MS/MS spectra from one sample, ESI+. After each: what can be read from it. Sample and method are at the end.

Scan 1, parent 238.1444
238.1439=1.000 C13H20NO3+ (precursor)
179.0703=0.453 C10H11O3+ (C3H9N lost)
119.0492=0.199 C8H7O+ (C5H13NO2 lost)
178.0861=0.167 C10H12NO2+ (C3H8O lost)
91.0543=0.073 C7H7+ (C6H13NO3 lost)
107.0857=0.055 C8H11+ (C5H9NO3 lost)
220.0975=0.045
195.0026=0.027
192.1012=0.026 C11H14NO2+ (C2H6O lost)
220.1341=0.022 C13H18NO2+ (H2O lost)
120.0570=0.021
105.0699=0.019 C8H9+ (C5H11NO3 lost)
151.0753=0.019 C9H11O2+ (C4H9NO lost)
Which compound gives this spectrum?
Ion formula C13H20NO3+; adduct and structure open. Retention time: 0.7 min.

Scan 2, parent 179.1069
179.1064=1.000 C11H15O2+ (precursor)
161.0962=0.224 C11H13O+ (H2O lost)
136.0882=0.051 C9H12O+•
121.0648=0.040 C8H9O+ (C3H6O lost)
122.0726=0.040 C8H10O+•
137.0962=0.020 C9H13O+ (C2H2O lost)
133.1012=0.017
87.0442=0.016 C4H7O2+ (C7H8 lost)
81.0450=0.016
99.0442=0.012 C5H7O2+ (C6H8 lost)
75.0444=0.011 C3H7O2+ (C8H8 lost)
119.0857=0.011 C9H11+ (C2H4O2 lost)
95.0856=0.011 C7H11+ (C4H4O2 lost)
Identity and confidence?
Ion formula C11H15O2+; adduct and structure open. Retention time: 0.9 min.

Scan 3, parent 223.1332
123.0805=1.000
101.0598=0.473 C5H9O2+ (C8H10O lost)
205.1251=0.042
What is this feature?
Likely formula C13H18O3 ([M+H]+, ion C13H19O3+). Retention time: 1.1 min.

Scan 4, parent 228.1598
228.1594=1.000 C12H22NO3+ (precursor)
210.1488=0.203 C12H20NO2+ (H2O lost)
86.0965=0.137 C5H12N+ (C7H10O3 lost)
182.1174=0.027 C10H16NO2+ (C2H6O lost)
210.1956=0.026
210.1111=0.024
168.1019=0.024 C9H14NO2+ (C3H8O lost)
100.0756=0.023 C5H10NO+ (C7H12O2 lost)
170.1178=0.020 C9H16NO2+ (C3H6O lost)
143.1180=0.019
96.0808=0.018 C6H10N+ (C6H12O3 lost)
211.1454=0.018
150.0911=0.016 C9H12NO+ (C3H10O2 lost)
144.0656=0.015 C6H10NO3+ (C6H12 lost)
Annotation?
Likely formula C12H21NO3 ([M+H]+, ion C12H22NO3+). Retention time: 1.1 min.

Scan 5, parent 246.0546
246.0546=1.000 C8H12N3O4S+ (precursor)
200.0489=0.596 C7H10N3O2S+ (CH2O2 lost)
138.1026=0.295 C7H12N3+ (CO4S lost)
95.0605=0.203 C5H7N2+ (C3H5NO4S lost)
111.0554=0.143 C5H7N2O+ (C3H5NO3S lost)
86.0966=0.142 C5H12N+ (C3N2O4S lost)
141.0547=0.076 C7H9O3+ (CH3N3OS lost)
152.0819=0.060 C7H10N3O+ (CH2O3S lost)
97.0761=0.050 C5H9N2+ (C3H3NO4S lost)
109.0761=0.039 C6H9N2+ (C2H3NO4S lost)
218.0600=0.036 C7H12N3O3S+ (CO lost)
81.0337=0.035 C5H5O+ (C3H7N3O3S lost)
135.0793=0.033
138.0549=0.026 C7H8NO2+ (CH4N2O2S lost)
Annotation?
Best ion formula, uncertain: C8H12N3O4S+. Retention time: 1.1 min.

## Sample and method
Source given for the study: environmental samples
Instrument: Q Exactive
Preparation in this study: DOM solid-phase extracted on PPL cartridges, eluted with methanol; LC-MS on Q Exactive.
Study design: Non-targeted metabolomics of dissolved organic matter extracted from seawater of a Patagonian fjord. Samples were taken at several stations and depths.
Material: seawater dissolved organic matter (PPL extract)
Extract: PPL solid-phase extraction, methanol
Setting: water depth 2 m
Study: DOM - Patagonia Fjord
Keywords: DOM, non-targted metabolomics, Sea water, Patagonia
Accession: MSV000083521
